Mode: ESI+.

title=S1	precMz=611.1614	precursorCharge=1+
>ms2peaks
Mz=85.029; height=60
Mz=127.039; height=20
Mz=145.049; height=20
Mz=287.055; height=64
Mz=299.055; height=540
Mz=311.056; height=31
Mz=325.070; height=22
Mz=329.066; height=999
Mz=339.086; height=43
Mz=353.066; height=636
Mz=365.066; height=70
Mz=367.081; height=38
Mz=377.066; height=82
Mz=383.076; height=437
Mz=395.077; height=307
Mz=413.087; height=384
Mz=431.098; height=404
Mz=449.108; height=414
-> The ion is C27H31O16+. Observed at 234 s.
Fragment ions: 85.029 C4H5O2+ | 287.055 C15H11O6+ | 299.055 C16H11O6+ | 329.066 C17H13O7+ | 339.086 C19H15O6+ | 353.066 C19H13O7+ | 383.076 C20H15O8+ | 413.087 C21H17O9+ | 431.098 C21H19O10+ | 449.108 C21H21O11+

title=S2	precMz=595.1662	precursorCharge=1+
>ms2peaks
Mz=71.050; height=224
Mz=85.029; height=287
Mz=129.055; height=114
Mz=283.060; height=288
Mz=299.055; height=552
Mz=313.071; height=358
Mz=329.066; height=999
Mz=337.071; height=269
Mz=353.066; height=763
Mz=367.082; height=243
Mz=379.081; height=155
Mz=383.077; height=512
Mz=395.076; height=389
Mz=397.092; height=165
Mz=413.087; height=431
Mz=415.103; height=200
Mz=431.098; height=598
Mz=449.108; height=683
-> The ion is C27H31O15+. Observed at 235 s.
Fragment ions: 71.050 C4H7O+ | 85.029 C4H5O2+ | 129.055 C6H9O3+ | 283.060 C16H11O5+ | 299.055 C16H11O6+ | 313.071 C17H13O6+ | 329.066 C17H13O7+ | 337.071 C19H13O6+ | 353.066 C19H13O7+ | 367.082 C20H15O7+ | 383.077 C20H15O8+ | 397.092 C21H17O8+ | 413.087 C21H17O9+ | 415.103 C21H19O9+ | 431.098 C21H19O10+ | 449.108 C21H21O11+

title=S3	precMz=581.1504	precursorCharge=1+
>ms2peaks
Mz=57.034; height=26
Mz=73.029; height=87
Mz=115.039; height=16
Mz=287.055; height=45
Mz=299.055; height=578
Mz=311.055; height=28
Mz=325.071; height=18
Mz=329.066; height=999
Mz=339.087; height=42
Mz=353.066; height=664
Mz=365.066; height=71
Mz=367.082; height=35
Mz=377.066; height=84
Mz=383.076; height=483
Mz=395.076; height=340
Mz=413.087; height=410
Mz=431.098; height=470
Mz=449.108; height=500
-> The ion is C26H29O15+. Observed at 235 s.
Fragment ions: 73.029 C3H5O2+ | 287.055 C15H11O6+ | 299.055 C16H11O6+ | 329.066 C17H13O7+ | 339.087 C19H15O6+ | 353.066 C19H13O7+ | 383.076 C20H15O8+ | 413.087 C21H17O9+ | 431.098 C21H19O10+ | 449.108 C21H21O11+

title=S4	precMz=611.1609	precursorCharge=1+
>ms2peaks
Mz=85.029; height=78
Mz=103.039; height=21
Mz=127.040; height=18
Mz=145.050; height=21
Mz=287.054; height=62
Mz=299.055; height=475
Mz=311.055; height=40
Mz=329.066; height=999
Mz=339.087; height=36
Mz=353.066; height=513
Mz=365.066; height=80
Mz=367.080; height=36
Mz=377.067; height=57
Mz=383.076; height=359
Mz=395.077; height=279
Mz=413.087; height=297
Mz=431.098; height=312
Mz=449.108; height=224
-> The ion is C27H31O16+. Likely class: Flavonoids. Observed at 236 s.
Fragment ions: 85.029 C4H5O2+ | 287.054 C15H11O6+ | 299.055 C16H11O6+ | 311.055 C17H11O6+ | 329.066 C17H13O7+ | 353.066 C19H13O7+ | 383.076 C20H15O8+ | 413.087 C21H17O9+ | 431.098 C21H19O10+ | 449.108 C21H21O11+

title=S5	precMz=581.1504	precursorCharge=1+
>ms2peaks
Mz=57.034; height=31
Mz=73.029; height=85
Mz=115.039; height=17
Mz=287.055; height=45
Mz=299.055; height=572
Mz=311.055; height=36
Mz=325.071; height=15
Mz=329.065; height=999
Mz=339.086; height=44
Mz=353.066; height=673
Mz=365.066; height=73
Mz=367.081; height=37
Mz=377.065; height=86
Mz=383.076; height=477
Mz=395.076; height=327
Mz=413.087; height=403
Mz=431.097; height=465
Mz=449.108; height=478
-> The ion is C26H29O15+. Observed at 236 s.
Fragment ions: 73.029 C3H5O2+ | 287.055 C15H11O6+ | 299.055 C16H11O6+ | 329.065 C17H13O7+ | 339.086 C19H15O6+ | 353.066 C19H13O7+ | 383.076 C20H15O8+ | 413.087 C21H17O9+ | 431.097 C21H19O10+ | 449.108 C21H21O11+

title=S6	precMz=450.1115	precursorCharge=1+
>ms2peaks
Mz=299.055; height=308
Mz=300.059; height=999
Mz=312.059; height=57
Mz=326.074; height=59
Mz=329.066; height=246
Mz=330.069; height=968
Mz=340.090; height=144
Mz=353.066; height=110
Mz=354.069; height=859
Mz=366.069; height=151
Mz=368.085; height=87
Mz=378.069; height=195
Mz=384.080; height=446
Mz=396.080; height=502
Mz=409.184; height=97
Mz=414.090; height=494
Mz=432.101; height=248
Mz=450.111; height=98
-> The ion is best explained as C21H14F2N7O3+. Observed at 236 s.
Fragment ions: 340.090 C18H12F2N3O2+ | 354.069 C18H10F2N3O3+ (loss of C3H4N4) | 366.069 C19H10F2N3O3+ (loss of C2H4N4) | 368.085 C19H12F2N3O3+ (loss of C2H2N4) | 414.090 C21H10F2N7O+ (loss of 2 H2O) | 432.101 C21H12F2N7O2+ (loss of H2O) | 450.111 precursor

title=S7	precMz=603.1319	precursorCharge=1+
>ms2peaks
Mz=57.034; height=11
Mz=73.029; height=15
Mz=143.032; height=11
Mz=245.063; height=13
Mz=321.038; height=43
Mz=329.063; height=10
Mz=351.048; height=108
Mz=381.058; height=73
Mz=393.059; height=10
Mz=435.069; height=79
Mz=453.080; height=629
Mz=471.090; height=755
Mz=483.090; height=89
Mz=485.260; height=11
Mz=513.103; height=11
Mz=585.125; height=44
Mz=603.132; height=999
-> The ion is C26H28NaO15+. Observed at 237 s.
Fragment ions: 351.048 C17H12NaO7+ | 381.058 C18H14NaO8+ | 435.069 C21H16NaO9+ | 471.090 C21H20NaO11+ | 483.090 C22H20NaO11+ | 603.132 precursor

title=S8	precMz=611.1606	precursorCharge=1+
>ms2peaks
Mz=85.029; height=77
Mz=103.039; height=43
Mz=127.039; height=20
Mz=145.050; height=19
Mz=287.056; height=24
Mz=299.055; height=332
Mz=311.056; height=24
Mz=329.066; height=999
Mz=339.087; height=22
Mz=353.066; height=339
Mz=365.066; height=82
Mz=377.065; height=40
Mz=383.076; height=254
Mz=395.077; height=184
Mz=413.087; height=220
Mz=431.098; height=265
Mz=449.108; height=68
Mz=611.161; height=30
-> The ion is C27H31O16+. Observed at 237 s.
Fragment ions: 85.029 C4H5O2+ | 103.039 C4H7O3+ | 299.055 C16H11O6+ | 329.066 C17H13O7+ | 353.066 C19H13O7+ | 383.076 C20H15O8+ | 413.087 C21H17O9+ | 431.098 C21H19O10+ | 449.108 C21H21O11+ | 611.161 precursor

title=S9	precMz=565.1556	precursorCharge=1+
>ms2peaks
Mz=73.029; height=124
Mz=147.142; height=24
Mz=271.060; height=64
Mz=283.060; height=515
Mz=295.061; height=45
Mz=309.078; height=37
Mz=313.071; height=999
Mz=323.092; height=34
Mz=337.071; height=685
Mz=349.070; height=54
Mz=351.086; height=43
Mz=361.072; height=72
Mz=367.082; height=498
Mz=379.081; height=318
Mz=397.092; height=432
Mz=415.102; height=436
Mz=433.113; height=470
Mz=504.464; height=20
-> C26H29O14+; most likely C26H28O14 as [M+H]+. No structure assigned. Observed at 237 s.
Possible structures for C26H28O14 [M+H]+ (probability): O=c1cc(-c2ccc(O)cc2)oc2c(C3OC(CO)C(O)C(O)C3OC3OCC(O)C(O)C3O)c(O)cc(O)c12, p=0.34 | Isovitexin 2''-O-arabinoside, O=c1cc(-c2ccc(O)cc2)oc2cc(O)c(C3OC(CO)C(O)C(O)C3OC3OCC(O)C(O)C3O)c(O)c12, p=0.13 | something else, p=0.53
Fragment ions: 73.029 C3H5O2+ | 271.060 C15H11O5+ | 283.060 C16H11O5+ | 295.061 C17H11O5+ | 313.071 C17H13O6+ | 337.071 C19H13O6+ | 351.086 C20H15O6+ | 367.082 C20H15O7+ | 397.092 C21H17O8+ | 415.102 C21H19O9+ | 433.113 C21H21O10+

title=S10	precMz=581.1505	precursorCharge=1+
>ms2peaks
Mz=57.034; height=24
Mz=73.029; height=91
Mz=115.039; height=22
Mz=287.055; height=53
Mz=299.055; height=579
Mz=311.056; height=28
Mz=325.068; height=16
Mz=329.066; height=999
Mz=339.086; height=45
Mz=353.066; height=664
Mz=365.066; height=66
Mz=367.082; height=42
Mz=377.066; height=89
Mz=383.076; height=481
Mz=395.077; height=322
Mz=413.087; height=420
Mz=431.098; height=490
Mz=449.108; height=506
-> The ion is C26H29O15+. Likely class: Flavonoids. Observed at 238 s.
Fragment ions: 73.029 C3H5O2+ | 287.055 C15H11O6+ | 299.055 C16H11O6+ | 329.066 C17H13O7+ | 339.086 C19H15O6+ | 353.066 C19H13O7+ | 367.082 C20H15O7+ | 383.076 C20H15O8+ | 413.087 C21H17O9+ | 431.098 C21H19O10+ | 449.108 C21H21O11+

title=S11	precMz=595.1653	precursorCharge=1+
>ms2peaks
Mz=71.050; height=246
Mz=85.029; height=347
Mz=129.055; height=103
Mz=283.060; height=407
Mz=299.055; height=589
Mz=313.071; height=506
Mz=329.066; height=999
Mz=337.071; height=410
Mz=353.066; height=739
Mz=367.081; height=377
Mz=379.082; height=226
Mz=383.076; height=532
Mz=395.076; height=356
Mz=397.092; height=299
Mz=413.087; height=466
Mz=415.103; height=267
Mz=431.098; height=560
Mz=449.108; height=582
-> The ion is C27H31O15+. Observed at 238 s.
Fragment ions: 71.050 C4H7O+ | 85.029 C4H5O2+ | 129.055 C6H9O3+ | 283.060 C16H11O5+ | 299.055 C16H11O6+ | 313.071 C17H13O6+ | 329.066 C17H13O7+ | 337.071 C19H13O6+ | 353.066 C19H13O7+ | 367.081 C20H15O7+ | 383.076 C20H15O8+ | 397.092 C21H17O8+ | 413.087 C21H17O9+ | 415.103 C21H19O9+ | 431.098 C21H19O10+ | 449.108 C21H21O11+

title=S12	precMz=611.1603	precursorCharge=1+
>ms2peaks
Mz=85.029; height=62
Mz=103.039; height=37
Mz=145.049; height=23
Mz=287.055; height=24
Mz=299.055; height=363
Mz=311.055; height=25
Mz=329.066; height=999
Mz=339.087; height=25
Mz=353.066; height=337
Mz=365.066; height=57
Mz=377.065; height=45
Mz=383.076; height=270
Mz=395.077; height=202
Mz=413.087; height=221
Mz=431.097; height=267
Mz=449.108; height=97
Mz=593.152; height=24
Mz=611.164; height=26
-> The ion is C27H31O16+. Observed at 238 s.
Fragment ions: 85.029 C4H5O2+ | 299.055 C16H11O6+ | 329.066 C17H13O7+ | 353.066 C19H13O7+ | 383.076 C20H15O8+ | 413.087 C21H17O9+ | 431.097 C21H19O10+ | 449.108 C21H21O11+ | 611.164 precursor

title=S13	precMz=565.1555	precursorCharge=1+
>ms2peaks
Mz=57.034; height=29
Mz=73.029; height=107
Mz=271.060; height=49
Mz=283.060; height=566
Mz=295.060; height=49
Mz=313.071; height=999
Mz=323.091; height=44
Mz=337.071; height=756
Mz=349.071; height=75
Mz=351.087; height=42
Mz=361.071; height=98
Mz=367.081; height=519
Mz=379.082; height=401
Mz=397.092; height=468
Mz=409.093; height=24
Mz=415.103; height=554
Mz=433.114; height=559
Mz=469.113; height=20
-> C26H29O14+; most likely C26H28O14 as [M+H]+. No structure assigned. Observed at 238 s.
Possible structures for C26H28O14 [M+H]+ (probability): O=c1cc(-c2ccc(O)cc2)oc2c(C3OC(CO)C(O)C(O)C3OC3OCC(O)C(O)C3O)c(O)cc(O)c12, p=0.34 | Isovitexin 2''-O-arabinoside, O=c1cc(-c2ccc(O)cc2)oc2cc(O)c(C3OC(CO)C(O)C(O)C3OC3OCC(O)C(O)C3O)c(O)c12, p=0.13 | something else, p=0.53
Fragment ions: 73.029 C3H5O2+ | 271.060 C15H11O5+ | 283.060 C16H11O5+ | 295.060 C17H11O5+ | 313.071 C17H13O6+ | 323.091 C19H15O5+ | 337.071 C19H13O6+ | 351.087 C20H15O6+ | 367.081 C20H15O7+ | 397.092 C21H17O8+ | 415.103 C21H19O9+ | 433.114 C21H21O10+

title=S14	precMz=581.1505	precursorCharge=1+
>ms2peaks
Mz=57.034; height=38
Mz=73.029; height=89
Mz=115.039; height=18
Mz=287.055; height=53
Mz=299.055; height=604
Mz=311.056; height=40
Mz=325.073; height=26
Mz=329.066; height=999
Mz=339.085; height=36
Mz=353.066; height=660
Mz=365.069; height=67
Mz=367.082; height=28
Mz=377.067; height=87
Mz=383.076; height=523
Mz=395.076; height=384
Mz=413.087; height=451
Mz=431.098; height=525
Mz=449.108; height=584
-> The ion is C26H29O15+. Observed at 239 s.
Fragment ions: 73.029 C3H5O2+ | 287.055 C15H11O6+ | 299.055 C16H11O6+ | 311.056 C17H11O6+ | 329.066 C17H13O7+ | 353.066 C19H13O7+ | 383.076 C20H15O8+ | 413.087 C21H17O9+ | 431.098 C21H19O10+ | 449.108 C21H21O11+

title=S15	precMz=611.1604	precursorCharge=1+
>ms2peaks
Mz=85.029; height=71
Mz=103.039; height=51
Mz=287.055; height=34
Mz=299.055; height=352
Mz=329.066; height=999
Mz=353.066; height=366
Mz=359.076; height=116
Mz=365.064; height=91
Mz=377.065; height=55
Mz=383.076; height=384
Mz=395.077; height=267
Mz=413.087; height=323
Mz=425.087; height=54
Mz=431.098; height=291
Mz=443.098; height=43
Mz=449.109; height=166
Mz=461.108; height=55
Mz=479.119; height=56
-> The ion is C27H31O16+. Observed at 239 s.
Fragment ions: 85.029 C4H5O2+ | 103.039 C4H7O3+ | 299.055 C16H11O6+ | 329.066 C17H13O7+ | 353.066 C19H13O7+ | 359.076 C18H15O8+ | 383.076 C20H15O8+ | 413.087 C21H17O9+ | 431.098 C21H19O10+ | 443.098 C22H19O10+ | 449.109 C21H21O11+ | 461.108 C22H21O11+ | 479.119 C22H23O12+

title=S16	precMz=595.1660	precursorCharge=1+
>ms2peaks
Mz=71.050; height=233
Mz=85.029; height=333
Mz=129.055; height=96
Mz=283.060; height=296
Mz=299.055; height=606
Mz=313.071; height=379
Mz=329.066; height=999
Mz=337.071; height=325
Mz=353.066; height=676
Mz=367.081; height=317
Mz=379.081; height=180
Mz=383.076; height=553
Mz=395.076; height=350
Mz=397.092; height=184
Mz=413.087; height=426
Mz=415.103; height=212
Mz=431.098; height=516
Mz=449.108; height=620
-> The ion is C27H31O15+. Observed at 240 s.
Fragment ions: 71.050 C4H7O+ | 85.029 C4H5O2+ | 129.055 C6H9O3+ | 283.060 C16H11O5+ | 299.055 C16H11O6+ | 313.071 C17H13O6+ | 329.066 C17H13O7+ | 337.071 C19H13O6+ | 353.066 C19H13O7+ | 367.081 C20H15O7+ | 383.076 C20H15O8+ | 397.092 C21H17O8+ | 413.087 C21H17O9+ | 415.103 C21H19O9+ | 431.098 C21H19O10+ | 449.108 C21H21O11+

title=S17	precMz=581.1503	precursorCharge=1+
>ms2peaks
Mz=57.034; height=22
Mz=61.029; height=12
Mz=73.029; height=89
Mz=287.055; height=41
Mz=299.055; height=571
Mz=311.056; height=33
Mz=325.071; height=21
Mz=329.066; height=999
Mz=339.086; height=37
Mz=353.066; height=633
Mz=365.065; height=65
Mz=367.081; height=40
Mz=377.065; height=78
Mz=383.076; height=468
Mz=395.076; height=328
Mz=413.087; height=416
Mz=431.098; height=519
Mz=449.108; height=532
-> The ion is C26H29O15+. Likely class: Flavonoids. Observed at 240 s.
Fragment ions: 73.029 C3H5O2+ | 287.055 C15H11O6+ | 299.055 C16H11O6+ | 329.066 C17H13O7+ | 353.066 C19H13O7+ | 367.081 C20H15O7+ | 383.076 C20H15O8+ | 413.087 C21H17O9+ | 431.098 C21H19O10+ | 449.108 C21H21O11+

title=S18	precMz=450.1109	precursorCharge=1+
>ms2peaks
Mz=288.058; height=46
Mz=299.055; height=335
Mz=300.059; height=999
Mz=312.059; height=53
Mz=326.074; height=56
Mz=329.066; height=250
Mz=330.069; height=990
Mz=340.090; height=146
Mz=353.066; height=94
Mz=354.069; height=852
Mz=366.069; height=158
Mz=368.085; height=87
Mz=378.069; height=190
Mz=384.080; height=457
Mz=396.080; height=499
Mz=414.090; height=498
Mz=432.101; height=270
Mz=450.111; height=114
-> Formula only (level 4): ion C21H14F2N7O3+; adduct uncertain. Observed at 240 s.
Fragment ions: 312.059 C16H8F2N3O2+ | 340.090 C18H12F2N3O2+ | 354.069 C18H10F2N3O3+ (loss of C3H4N4) | 366.069 C19H10F2N3O3+ (loss of C2H4N4) | 368.085 C19H12F2N3O3+ (loss of C2H2N4) | 414.090 C21H10F2N7O+ (loss of 2 H2O) | 432.101 C21H12F2N7O2+ (loss of H2O) | 450.111 precursor

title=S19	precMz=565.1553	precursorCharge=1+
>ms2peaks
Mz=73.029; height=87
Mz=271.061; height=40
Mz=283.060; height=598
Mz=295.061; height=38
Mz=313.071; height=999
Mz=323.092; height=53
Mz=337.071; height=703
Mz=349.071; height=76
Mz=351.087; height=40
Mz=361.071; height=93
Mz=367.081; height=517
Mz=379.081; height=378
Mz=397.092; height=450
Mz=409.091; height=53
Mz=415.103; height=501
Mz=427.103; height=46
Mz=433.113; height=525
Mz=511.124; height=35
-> C26H29O14+; most likely C26H28O14 as [M+H]+. No structure assigned. Observed at 241 s.
Possible structures for C26H28O14 [M+H]+ (probability): O=c1cc(-c2ccc(O)cc2)oc2c(C3OC(CO)C(O)C(O)C3OC3OCC(O)C(O)C3O)c(O)cc(O)c12, p=0.34 | Isovitexin 2''-O-arabinoside, O=c1cc(-c2ccc(O)cc2)oc2cc(O)c(C3OC(CO)C(O)C(O)C3OC3OCC(O)C(O)C3O)c(O)c12, p=0.13 | something else, p=0.53
Fragment ions: 73.029 C3H5O2+ | 271.061 C15H11O5+ | 283.060 C16H11O5+ | 313.071 C17H13O6+ | 323.092 C19H15O5+ | 337.071 C19H13O6+ | 351.087 C20H15O6+ | 367.081 C20H15O7+ | 397.092 C21H17O8+ | 415.103 C21H19O9+ | 427.103 C22H19O9+ | 433.113 C21H21O10+

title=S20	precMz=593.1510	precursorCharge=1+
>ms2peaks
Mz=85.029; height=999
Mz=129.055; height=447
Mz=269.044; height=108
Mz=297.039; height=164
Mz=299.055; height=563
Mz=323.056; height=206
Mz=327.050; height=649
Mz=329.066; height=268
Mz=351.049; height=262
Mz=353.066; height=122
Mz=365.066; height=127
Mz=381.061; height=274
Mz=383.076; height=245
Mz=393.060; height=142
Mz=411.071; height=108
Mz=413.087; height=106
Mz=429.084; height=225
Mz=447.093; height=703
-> C27H29O15+; most likely C27H28O15 as [M+H]+. No structure assigned. Observed at 241 s.
Possible structures for C27H28O15 [M+H]+ (probability): CC1OC(O)(c2c(O)cc3oc(-c4ccc(O)c(O)c4)cc(=O)c3c2O)C(OC2OC(C)C(O)C(O)C2O)C(=O)C1O, p=0.07 | CC1OC(OC2C(c3c(O)cc4oc5oc6cc(O)ccc6c5c(=O)c4c3O)OC(CO)C(O)C2O)C(O)C(O)C1O (in silico), p=0.03 | something else, p=0.90
Fragment ions: 85.029 C4H5O2+ | 129.055 C6H9O3+ | 269.044 C15H9O5+ | 297.039 C16H9O6+ | 299.055 C16H11O6+ | 323.056 C18H11O6+ | 327.050 C17H11O7+ | 329.066 C17H13O7+ | 351.049 C19H11O7+ | 353.066 C19H13O7+ | 365.066 C20H13O7+ | 381.061 C20H13O8+ | 383.076 C20H15O8+ | 411.071 C21H15O9+ | 413.087 C21H17O9+ | 429.084 C21H17O10+ | 447.093 C21H19O11+

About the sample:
Sample origin: Phlox paniculata
Instrument: Orbitrap Fusion
Sample: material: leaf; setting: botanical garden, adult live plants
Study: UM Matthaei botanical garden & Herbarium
